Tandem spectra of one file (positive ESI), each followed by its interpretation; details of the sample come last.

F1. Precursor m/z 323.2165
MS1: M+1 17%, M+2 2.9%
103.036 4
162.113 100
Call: Ion formula C14H31N2O6+; adduct and structure open. (p = 1.00). tR 5.7 min.
Assigned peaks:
162.113 C7H16NO3+ (loss of C7H15NO3)

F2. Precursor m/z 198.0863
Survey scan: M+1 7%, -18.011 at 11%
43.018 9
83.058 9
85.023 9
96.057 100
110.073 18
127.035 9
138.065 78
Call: Ion C8H12N3O3+, likely [M+H]+ of C8H11N3O3; structure open. (p = 0.97). tR 4.7 min.
Possible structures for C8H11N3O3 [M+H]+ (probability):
3-(2-acetamido-1H-imidazol-5-yl)propanoic acid, CC(=O)Nc1ncc(CCC(=O)O)[nH]1, p=0.19
CC(=O)Nc1nc[nH]c1CCC(=O)O (in silico), p=0.03
not listed, p=0.78
Assigned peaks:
43.018 C2H3O+ (loss of C6H9N3O2)
138.065 C6H8N3O+ (loss of C2H4O2)

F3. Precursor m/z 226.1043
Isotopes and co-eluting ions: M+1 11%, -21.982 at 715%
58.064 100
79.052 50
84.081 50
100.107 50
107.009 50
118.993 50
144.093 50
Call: Ion formula C9H17NNaO4+; adduct and structure open. Another ion of the same compound would help confirm this. (p = 0.98). tR 5.0 min.
Assigned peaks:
58.064 C3H8N+ (loss of C6H9NaO4)
84.081 C5H10N+ (loss of C4H7NaO4)
107.009 C4H4NaO2+ (loss of C5H13NO2)

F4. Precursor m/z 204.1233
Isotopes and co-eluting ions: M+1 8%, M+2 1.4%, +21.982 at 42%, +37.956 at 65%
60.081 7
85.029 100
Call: C9H17NO4, seen as [M+H]+. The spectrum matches Acetylcarnitine, CC(=O)OC(CC(=O)[O-])C[N+](C)(C)C (MSI level 2). tR 5.0 min.
Assigned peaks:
60.081 C3H10N+ protonated trimethylamine
85.029 C4H5O2+ acylcarnitine marker

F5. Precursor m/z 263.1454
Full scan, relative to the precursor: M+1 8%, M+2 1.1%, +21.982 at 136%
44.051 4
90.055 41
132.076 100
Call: Ion formula C8H19N6O4+; adduct and structure open. Class: Carboxylic acids and derivatives. (p = 0.99). tR 5.6 min.
Assigned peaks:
90.055 C3H8NO2+ (loss of C5H11N5O2)
132.076 C4H10N3O2+ (loss of C4H9N3O2)

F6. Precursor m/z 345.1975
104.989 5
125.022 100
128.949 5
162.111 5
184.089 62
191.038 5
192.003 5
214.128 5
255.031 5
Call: Ion formula C14H30N2NaO6+; adduct and structure open. Another ion of the same compound would help confirm this. (p = 0.98). tR 5.7 min.

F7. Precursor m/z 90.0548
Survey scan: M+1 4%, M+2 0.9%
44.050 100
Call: Ion formula C3H8NO2+; adduct and structure open. Class: Carboxylic acids and derivatives. Possibly formed in the source. (p = 1.00). tR 5.6 min.
Assigned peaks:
44.050 C2H6N+ (loss of CH2O2)

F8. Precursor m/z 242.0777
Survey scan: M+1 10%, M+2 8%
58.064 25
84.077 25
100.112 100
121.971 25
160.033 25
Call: Ion formula C9H17KNO4+; adduct and structure open. Another ion of the same compound would help confirm this. (p = 0.93). tR 5.0 min.
Assigned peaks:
58.064 C3H8N+ (loss of C6H9KO4)
100.112 C6H14N+ (loss of C3H3KO4)

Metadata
Species: Homo sapiens
Instrument: ABI Sciex 6600 TripleTOF
Strain: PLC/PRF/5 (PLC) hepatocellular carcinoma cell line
Genotype: circLARP2 knockout
Material: Cultured cells
Sample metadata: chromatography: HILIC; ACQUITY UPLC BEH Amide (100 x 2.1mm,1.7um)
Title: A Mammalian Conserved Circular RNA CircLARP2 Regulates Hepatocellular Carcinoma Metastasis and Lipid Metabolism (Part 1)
